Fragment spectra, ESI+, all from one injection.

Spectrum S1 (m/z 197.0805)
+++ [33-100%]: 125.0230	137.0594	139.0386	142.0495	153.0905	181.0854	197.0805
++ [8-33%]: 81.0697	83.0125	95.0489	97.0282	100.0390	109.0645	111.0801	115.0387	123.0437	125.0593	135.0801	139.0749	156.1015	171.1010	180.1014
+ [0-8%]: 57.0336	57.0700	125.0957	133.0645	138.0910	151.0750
Composition C10H13O4+; not identified further. Confidence 0.99. RT 2.2 min.
Assigned peaks: 57.0336 C3H5O+ (loss of C7H8O3); 57.0700 C4H9+ (loss of C6H4O4); 81.0697 C6H9+ (loss of C4H4O4); 83.0125 C4H3O2+ (loss of C6H10O2); 95.0489 C6H7O+ (loss of C4H6O3); 97.0282 C5H5O2+ (loss of C5H8O2); 109.0645 C7H9O+ (loss of C3H4O3); 111.0801 C7H11O+ (loss of C3H2O3); 115.0387 C5H7O3+ (loss of C5H6O); 123.0437 C7H7O2+ (loss of C3H6O2); 125.0230 C6H5O3+ (loss of C4H8O); 125.0593 C7H9O2+ (loss of C3H4O2); 125.0957 C8H13O+ (loss of C2O3); 133.0645 C9H9O+ (loss of CH2O2 + H2O); 135.0801 C9H11O+ (loss of CH2O3); 137.0594 C8H9O2+ (loss of C2H4O2); 139.0386 C7H7O3+ (loss of C3H6O); 139.0749 C8H11O2+ (loss of C2H2O2); 151.0750 C9H11O2+ (loss of CH2O2); 153.0905 C9H13O2+ (loss of CO2); 197.0805 C10H13O4+ (precursor)

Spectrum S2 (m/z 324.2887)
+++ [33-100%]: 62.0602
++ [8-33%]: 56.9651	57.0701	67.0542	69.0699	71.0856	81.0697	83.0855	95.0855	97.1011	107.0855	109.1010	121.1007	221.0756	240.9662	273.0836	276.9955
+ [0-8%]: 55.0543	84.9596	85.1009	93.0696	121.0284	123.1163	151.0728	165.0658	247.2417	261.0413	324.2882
[M+H]+ of NAE 18:2, C20H37NO2 (rule-based lipid annotation). RT 2.2 min.
Assigned peaks: 55.0543 C4H7+; 57.0701 C4H9+; 62.0602 C2H8NO+; 67.0542 C5H7+; 69.0699 C5H9+; 71.0856 C5H11+; 81.0697 C6H9+; 83.0855 C6H11+; 85.1009 C6H13+; 93.0696 C7H9+; 95.0855 C7H11+; 97.1011 C7H13+; 107.0855 C8H11+; 109.1010 C8H13+; 121.1007 C9H13+; 324.2882 C20H38NO2+ (precursor)

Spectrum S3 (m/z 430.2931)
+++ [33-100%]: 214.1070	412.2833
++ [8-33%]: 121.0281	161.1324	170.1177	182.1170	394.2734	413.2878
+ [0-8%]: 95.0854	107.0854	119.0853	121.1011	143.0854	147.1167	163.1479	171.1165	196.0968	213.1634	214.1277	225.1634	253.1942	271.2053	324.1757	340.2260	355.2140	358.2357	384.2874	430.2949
Level 3: C26H39NO4 | [M+H]+ | CCC(C)c1c(O)c(C(=O)C2C3C(C)CC(C)CC3C=CC2C2(C)OC2C)c(O)n1C or isomer. RT 2.2 min.
Assigned peaks: 95.0854 C7H11+; 107.0854 C8H11+; 119.0853 C9H11+; 121.1011 C9H13+; 143.0854 C11H11+; 147.1167 C11H15+; 161.1324 C12H17+; 163.1479 C12H19+; 170.1177 C9H16NO2+; 171.1165 C13H15+; 182.1170 C10H16NO2+; 196.0968 C10H14NO3+; 213.1634 C16H21+; 214.1070 C10H16NO4+; 225.1634 C17H21+; 340.2260 C22H30NO2+ (loss of C4H10O2); 358.2357 C22H32NO3+ (loss of C4H8O); 394.2734 C26H36NO2+ (loss of 2 H2O); 412.2833 C26H38NO3+ (loss of H2O); 430.2949 C26H40NO4+ (precursor)

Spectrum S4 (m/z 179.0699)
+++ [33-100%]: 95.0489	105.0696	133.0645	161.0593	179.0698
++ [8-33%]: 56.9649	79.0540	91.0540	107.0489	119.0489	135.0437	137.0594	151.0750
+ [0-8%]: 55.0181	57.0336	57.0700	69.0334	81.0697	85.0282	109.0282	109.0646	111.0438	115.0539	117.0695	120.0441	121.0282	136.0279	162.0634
Likely formula C10H10O3 ([M+H]+, ion C10H11O3+). Confidence 0.85. RT 2.2 min.
Assigned peaks: 55.0181 C3H3O+ (loss of C7H8O2); 57.0336 C3H5O+ (loss of C7H6O2); 79.0540 C6H7+ (loss of C4H4O3); 81.0697 C6H9+ (loss of C4H2O3); 85.0282 C4H5O2+ (loss of C6H6O); 91.0540 C7H7+ (loss of C3H4O3); 95.0489 C6H7O+ (loss of C4H4O2); 105.0696 C8H9+ (loss of C2H2O3); 107.0489 C7H7O+ (loss of C3H4O2); 109.0282 C6H5O2+ (loss of C4H6O); 109.0646 C7H9O+ (loss of C3H2O2); 111.0438 C6H7O2+ (loss of C4H4O); 117.0695 C9H9+ (loss of CH2O3); 119.0489 C8H7O+ (loss of C2H4O2); 121.0282 C7H5O2+ (loss of C3H6O); 133.0645 C9H9O+ (loss of CH2O2); 135.0437 C8H7O2+ (loss of C2H4O); 137.0594 C8H9O2+ (loss of C2H2O); 151.0750 C9H11O2+ (loss of CO); 161.0593 C10H9O2+ (loss of H2O); 179.0698 C10H11O3+ (precursor)

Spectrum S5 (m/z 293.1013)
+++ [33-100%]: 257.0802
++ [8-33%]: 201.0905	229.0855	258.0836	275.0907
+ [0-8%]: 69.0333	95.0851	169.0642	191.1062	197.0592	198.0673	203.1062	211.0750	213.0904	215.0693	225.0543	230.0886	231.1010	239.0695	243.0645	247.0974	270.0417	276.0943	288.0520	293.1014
Altenuene, C15H16O6, [M+H]+, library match (level 2). SMILES COc1cc(O)c2c(c1)C1=CC(O)C(O)CC1(C)OC2=O. RT 2.2 min.
Assigned peaks: 69.0333 C4H5O+; 169.0642 C12H9O+ (loss of C3H8O5); 191.1062 C12H15O2+ (loss of C3H2O4); 197.0592 C13H9O2+ (loss of C2H8O4); 201.0905 C13H13O2+ (loss of C2H4O4); 203.1062 C13H15O2+ (loss of C2H2O4); 211.0750 C14H11O2+ (loss of CH6O4); 213.0904 C14H13O2+ (loss of CH4O4); 215.0693 C13H11O3+ (loss of C2H6O3); 225.0543 C14H9O3+ (loss of CH8O3); 229.0855 C14H13O3+ (loss of CH2O2 + H2O); 231.1010 C14H15O3+ (loss of CH2O3); 239.0695 C15H11O3+ (loss of 3 H2O); 257.0802 C15H13O4+ (loss of 2 H2O); 275.0907 C15H15O5+ (loss of H2O); 293.1014 C15H17O6+ (precursor)

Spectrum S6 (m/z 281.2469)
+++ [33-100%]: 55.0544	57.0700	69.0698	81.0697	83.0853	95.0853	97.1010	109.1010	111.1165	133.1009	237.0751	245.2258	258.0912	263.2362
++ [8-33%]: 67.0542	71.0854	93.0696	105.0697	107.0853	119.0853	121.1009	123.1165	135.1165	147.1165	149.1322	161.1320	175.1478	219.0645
Composition C18H33O2+; not identified further. Class: Fatty Acyls. Confidence 1.00. RT 2.2 min.
Assigned peaks: 55.0544 C4H7+; 57.0700 C4H9+; 67.0542 C5H7+; 69.0698 C5H9+; 71.0854 C5H11+; 81.0697 C6H9+; 83.0853 C6H11+ (loss of C12H22O2); 93.0696 C7H9+ (loss of C11H24O2); 95.0853 C7H11+ (loss of C11H22O2); 97.1010 C7H13+ (loss of C11H20O2); 105.0697 C8H9+ (loss of C10H24O2); 107.0853 C8H11+ (loss of C10H22O2); 109.1010 C8H13+ (loss of C10H20O2); 111.1165 C8H15+ (loss of C10H18O2); 119.0853 C9H11+ (loss of C9H22O2); 121.1009 C9H13+ (loss of C9H20O2); 123.1165 C9H15+ (loss of C9H18O2); 133.1009 C10H13+ (loss of C8H20O2); 135.1165 C10H15+ (loss of C8H18O2); 147.1165 C11H15+ (loss of C7H18O2); 149.1322 C11H17+ (loss of C7H16O2); 245.2258 C18H29+ (loss of 2 H2O); 263.2362 C18H31O+ (loss of H2O)

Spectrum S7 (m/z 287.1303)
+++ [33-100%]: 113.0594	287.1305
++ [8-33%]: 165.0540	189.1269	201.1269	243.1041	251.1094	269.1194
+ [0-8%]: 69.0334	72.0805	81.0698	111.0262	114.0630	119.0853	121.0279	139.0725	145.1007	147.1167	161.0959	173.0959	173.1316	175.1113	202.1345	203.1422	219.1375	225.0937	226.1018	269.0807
The ion is best explained as C14H23O4S+. RT 2.2 min.
Assigned peaks: 69.0334 C4H5O+; 113.0594 C6H9O2+ (loss of C8H14O2S); 121.0279 C7H5O2+ (loss of C7H18O2S); 165.0540 C9H9O3+ (loss of C5H14OS); 173.1316 C13H17+ (loss of CH6O4S); 189.1269 C13H17O+ (loss of CH6O3S); 201.1269 C14H17O+ (loss of H6O3S); 225.0937 C12H17O2S+ (loss of C2H6O2); 243.1041 C12H19O3S+ (loss of C2H4O); 251.1094 C14H19O2S+ (loss of 2 H2O); 269.1194 C14H21O3S+ (loss of H2O); 287.1305 C14H23O4S+ (precursor)

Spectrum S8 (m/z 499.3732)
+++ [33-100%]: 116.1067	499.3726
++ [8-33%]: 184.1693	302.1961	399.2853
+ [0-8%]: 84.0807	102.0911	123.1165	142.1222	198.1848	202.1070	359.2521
Likely formula C27H50N2O6 ([M+H]+, ion C27H51N2O6+). Confidence 0.94. RT 2.2 min.
Assigned peaks: 84.0807 C5H10N+; 102.0911 C5H12NO+; 116.1067 C6H14NO+; 123.1165 C9H15+; 142.1222 C8H16NO+; 184.1693 C11H22NO+; 198.1848 C12H24NO+; 202.1070 C9H16NO4+; 302.1961 C15H28NO5+ (loss of C12H23NO); 399.2853 C21H39N2O5+ (loss of C6H12O); 499.3726 C27H51N2O6+ (precursor)

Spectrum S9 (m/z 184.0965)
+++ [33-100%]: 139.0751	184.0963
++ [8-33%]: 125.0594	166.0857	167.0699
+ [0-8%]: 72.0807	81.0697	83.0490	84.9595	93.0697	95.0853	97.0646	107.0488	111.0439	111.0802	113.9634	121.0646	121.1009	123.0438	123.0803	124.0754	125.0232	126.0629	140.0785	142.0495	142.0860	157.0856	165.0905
Composition C9H14NO3+; not identified further. Confidence 1.00. RT 2.2 min.
Assigned peaks: 72.0807 C4H10N+ (loss of C5H4O3); 81.0697 C6H9+ (loss of C3H5NO3); 83.0490 C5H7O+ (loss of C4H7NO2); 93.0697 C7H9+ (loss of C2H5NO3); 97.0646 C6H9O+ (loss of C3H5NO2); 111.0802 C7H11O+ (loss of C2H3NO2); 121.0646 C8H9O+ (loss of CH5NO2); 123.0438 C7H7O2+ (loss of C2H7NO); 124.0754 C7H10NO+ (loss of C2H4O2); 125.0594 C7H9O2+ (loss of C2H5NO); 139.0751 C8H11O2+ (loss of CH3NO); 142.0495 C6H8NO3+ (loss of C3H6); 142.0860 C7H12NO2+ (loss of C2H2O); 157.0856 C8H13O3+ (loss of HCN); 166.0857 C9H12NO2+ (loss of H2O); 167.0699 C9H11O3+ (loss of NH3); 184.0963 C9H14NO3+ (precursor)

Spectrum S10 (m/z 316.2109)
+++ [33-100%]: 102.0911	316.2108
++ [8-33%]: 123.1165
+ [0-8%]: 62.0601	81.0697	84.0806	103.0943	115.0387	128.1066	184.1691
Likely formula C16H29NO5 ([M+H]+, ion C16H30NO5+). Confidence 0.92. RT 2.2 min.
Possible structures for C16H29NO5 [M+H]+ (probability): COC(=O)CCC(=O)OCCN1C(C)(C)CC(O)CC1(C)C, p=11%; CC1(C)CC(OC(=O)CCCC(=O)O)CC(C)(C)N1CCO (in silico), p=3%; COC(=O)CCC(=O)OC1CC(C)(C)N(CCO)C(C)(C)C1 (in silico), p=3%; none of these, p=83%
Assigned peaks: 62.0601 C2H8NO+; 81.0697 C6H9+; 102.0911 C5H12NO+; 123.1165 C9H15+ (loss of C7H15NO5); 316.2108 C16H30NO5+ (precursor)

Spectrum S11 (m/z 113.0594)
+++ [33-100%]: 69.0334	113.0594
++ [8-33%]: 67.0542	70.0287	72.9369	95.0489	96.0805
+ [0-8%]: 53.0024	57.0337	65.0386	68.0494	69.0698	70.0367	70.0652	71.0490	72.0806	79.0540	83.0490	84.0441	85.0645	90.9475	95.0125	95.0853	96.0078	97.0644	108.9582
Composition C6H9O2+; not identified further. May be an in-source fragment. Confidence 1.00. RT 2.3 min.
Assigned peaks: 67.0542 C5H7+ (loss of CH2O2); 69.0334 C4H5O+ (loss of C2H4O); 69.0698 C5H9+ (loss of CO2); 71.0490 C4H7O+ (loss of C2H2O); 85.0645 C5H9O+ (loss of CO); 95.0489 C6H7O+ (loss of H2O); 113.0594 C6H9O2+ (precursor)

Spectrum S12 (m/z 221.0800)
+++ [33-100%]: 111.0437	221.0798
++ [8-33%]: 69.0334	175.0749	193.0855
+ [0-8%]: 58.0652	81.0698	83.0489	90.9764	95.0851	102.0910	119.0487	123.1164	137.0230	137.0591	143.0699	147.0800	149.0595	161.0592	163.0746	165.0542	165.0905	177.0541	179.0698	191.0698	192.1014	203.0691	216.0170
Composition C12H13O4+; not identified further. Confidence 0.99. RT 2.3 min.
Assigned peaks: 69.0334 C4H5O+ (loss of C8H8O3); 83.0489 C5H7O+ (loss of C7H6O3); 111.0437 C6H7O2+ (loss of C6H6O2); 119.0487 C8H7O+ (loss of C4H6O3); 137.0230 C7H5O3+ (loss of C5H8O); 147.0800 C10H11O+ (loss of C2H2O3); 149.0595 C9H9O2+ (loss of C3H4O2); 161.0592 C10H9O2+ (loss of C2H4O2); 163.0746 C10H11O2+ (loss of C2H2O2); 165.0542 C9H9O3+ (loss of C3H4O); 165.0905 C10H13O2+ (loss of C2O2); 175.0749 C11H11O2+ (loss of CH2O2); 177.0541 C10H9O3+ (loss of C2H4O); 179.0698 C10H11O3+ (loss of C2H2O); 191.0698 C11H11O3+ (loss of CH2O); 193.0855 C11H13O3+ (loss of CO); 203.0691 C12H11O3+ (loss of H2O); 221.0798 C12H13O4+ (precursor)

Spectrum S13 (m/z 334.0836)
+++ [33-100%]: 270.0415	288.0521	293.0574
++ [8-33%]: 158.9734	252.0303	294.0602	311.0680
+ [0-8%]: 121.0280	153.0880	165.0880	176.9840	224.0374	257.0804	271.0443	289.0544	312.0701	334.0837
Unassigned. RT 2.3 min.

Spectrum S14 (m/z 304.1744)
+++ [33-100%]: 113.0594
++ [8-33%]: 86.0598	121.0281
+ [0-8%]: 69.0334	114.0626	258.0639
Composition C14H26NO6+; not identified further. Confidence 1.00. RT 2.3 min.
Assigned peaks: 113.0594 C6H9O2+ (loss of C8H17NO4); 121.0281 C7H5O2+ (loss of C7H21NO4)

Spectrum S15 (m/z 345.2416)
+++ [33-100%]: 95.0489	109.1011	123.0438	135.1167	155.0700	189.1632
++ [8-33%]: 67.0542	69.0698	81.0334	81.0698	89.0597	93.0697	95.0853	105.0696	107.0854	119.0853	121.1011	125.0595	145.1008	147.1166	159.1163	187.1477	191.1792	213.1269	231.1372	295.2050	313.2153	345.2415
Composition C22H33O3+; not identified further. Class: Prenol lipids. Confidence 1.00. RT 2.3 min.
Possible structures for C22H32O3 [M+H]+ (probability): Tricycloalternarene 5b, COC1CCC2=C(CC3C(C(C)=CCC=C(C)C)CCC3(C)O2)C1=O, p=9%; Tricycloalternarene 5a, COC1CCC(=O)C2=C1OC1(C)CCC(C(C)=CCC=C(C)C)C1C2, p=6%; none of these, p=85%
Assigned peaks: 67.0542 C5H7+; 69.0698 C5H9+; 81.0334 C5H5O+; 81.0698 C6H9+; 93.0697 C7H9+; 95.0489 C6H7O+; 95.0853 C7H11+; 105.0696 C8H9+; 107.0854 C8H11+; 109.1011 C8H13+; 119.0853 C9H11+; 121.1011 C9H13+; 123.0438 C7H7O2+; 125.0595 C7H9O2+; 135.1167 C10H15+; 145.1008 C11H13+; 147.1166 C11H15+ (loss of C11H18O3); 155.0700 C8H11O3+ (loss of C14H22); 159.1163 C12H15+ (loss of C10H18O3); 187.1477 C14H19+ (loss of C8H14O3); 189.1632 C14H21+ (loss of C8H12O3); 191.1792 C14H23+ (loss of C8H10O3); 213.1269 C15H17O+ (loss of C7H16O2); 231.1372 C15H19O2+ (loss of C7H14O); 295.2050 C21H27O+ (loss of CH6O2); 313.2153 C21H29O2+ (loss of CH4O); 345.2415 C22H33O3+ (precursor)

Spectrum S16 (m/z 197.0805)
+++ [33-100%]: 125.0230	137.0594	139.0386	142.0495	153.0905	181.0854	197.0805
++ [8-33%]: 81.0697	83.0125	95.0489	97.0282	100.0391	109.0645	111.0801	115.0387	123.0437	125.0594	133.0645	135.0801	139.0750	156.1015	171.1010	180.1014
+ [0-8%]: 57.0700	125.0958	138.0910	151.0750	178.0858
Composition C10H13O4+; not identified further. Confidence 0.99. RT 2.3 min.
Assigned peaks: 57.0700 C4H9+ (loss of C6H4O4); 81.0697 C6H9+ (loss of C4H4O4); 83.0125 C4H3O2+ (loss of C6H10O2); 95.0489 C6H7O+ (loss of C4H6O3); 97.0282 C5H5O2+ (loss of C5H8O2); 109.0645 C7H9O+ (loss of C3H4O3); 111.0801 C7H11O+ (loss of C3H2O3); 115.0387 C5H7O3+ (loss of C5H6O); 123.0437 C7H7O2+ (loss of C3H6O2); 125.0230 C6H5O3+ (loss of C4H8O); 125.0594 C7H9O2+ (loss of C3H4O2); 125.0958 C8H13O+ (loss of C2O3); 133.0645 C9H9O+ (loss of CH2O2 + H2O); 135.0801 C9H11O+ (loss of CH2O3); 137.0594 C8H9O2+ (loss of C2H4O2); 139.0386 C7H7O3+ (loss of C3H6O); 139.0750 C8H11O2+ (loss of C2H2O2); 151.0750 C9H11O2+ (loss of CH2O2); 153.0905 C9H13O2+ (loss of CO2); 197.0805 C10H13O4+ (precursor)

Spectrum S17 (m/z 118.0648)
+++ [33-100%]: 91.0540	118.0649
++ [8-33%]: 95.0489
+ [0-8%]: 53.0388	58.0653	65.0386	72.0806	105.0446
Composition C8H8N+; not identified further. Confidence 1.00. RT 2.3 min.
Assigned peaks: 53.0388 C4H5+ (loss of C4H3N); 65.0386 C5H5+ (loss of C3H3N); 91.0540 C7H7+ (loss of HCN); 118.0649 C8H8N+ (precursor)

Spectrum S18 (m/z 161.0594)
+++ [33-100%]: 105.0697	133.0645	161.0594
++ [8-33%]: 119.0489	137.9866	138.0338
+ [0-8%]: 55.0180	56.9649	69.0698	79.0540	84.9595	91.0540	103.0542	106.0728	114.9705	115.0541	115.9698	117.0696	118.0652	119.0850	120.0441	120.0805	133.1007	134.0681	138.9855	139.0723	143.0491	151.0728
Composition C10H9O2+; not identified further. Confidence 1.00. RT 2.3 min.
Assigned peaks: 55.0180 C3H3O+ (loss of C7H6O); 79.0540 C6H7+ (loss of C4H2O2); 91.0540 C7H7+ (loss of C3H2O2); 103.0542 C8H7+ (loss of C2H2O2); 105.0697 C8H9+ (loss of C2O2); 115.0541 C9H7+ (loss of CH2O2); 117.0696 C9H9+ (loss of CO2); 119.0489 C8H7O+ (loss of C2H2O); 133.0645 C9H9O+ (loss of CO); 161.0594 C10H9O2+ (precursor)

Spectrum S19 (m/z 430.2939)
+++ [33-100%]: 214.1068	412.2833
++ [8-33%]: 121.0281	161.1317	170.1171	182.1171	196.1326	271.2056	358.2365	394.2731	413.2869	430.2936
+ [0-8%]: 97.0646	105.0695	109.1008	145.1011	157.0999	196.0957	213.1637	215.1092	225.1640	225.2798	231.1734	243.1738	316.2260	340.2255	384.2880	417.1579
C26H39NO4, [M+H]+: CCC(C)c1c(O)c(C(=O)C2C3C(C)CC(C)CC3C=CC2C2(C)OC2C)c(O)n1C or an isomer (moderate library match). RT 2.4 min.
Assigned peaks: 97.0646 C6H9O+; 105.0695 C8H9+; 109.1008 C8H13+; 145.1011 C11H13+; 161.1317 C12H17+; 170.1171 C9H16NO2+; 182.1171 C10H16NO2+; 196.0957 C10H14NO3+; 196.1326 C11H18NO2+; 213.1637 C16H21+; 214.1068 C10H16NO4+; 225.1640 C17H21+; 231.1734 C16H23O+ (loss of C10H17NO3); 243.1738 C17H23O+ (loss of C9H17NO3); 316.2260 C20H30NO2+ (loss of C6H10O2); 340.2255 C22H30NO2+ (loss of C4H10O2); 358.2365 C22H32NO3+ (loss of C4H8O); 384.2880 C25H38NO2+ (loss of CH2O2); 394.2731 C26H36NO2+ (loss of 2 H2O); 412.2833 C26H38NO3+ (loss of H2O); 430.2936 C26H40NO4+ (precursor)

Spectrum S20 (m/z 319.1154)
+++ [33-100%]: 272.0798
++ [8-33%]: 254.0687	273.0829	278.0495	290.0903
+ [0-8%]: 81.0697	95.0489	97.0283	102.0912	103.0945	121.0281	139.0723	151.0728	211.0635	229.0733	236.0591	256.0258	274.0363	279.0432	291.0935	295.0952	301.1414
Unknown. RT 2.4 min.

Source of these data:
Organism or sample type: Alternaria
Instrument: Q Exactive
This injection: time: 3 weeks; material: fungal culture extract; method: C18 reverse phase, positive ESI, Q Exactive; extract: ethyl acetate
Project: Chemical and Genetic Fungal Diversity
Repository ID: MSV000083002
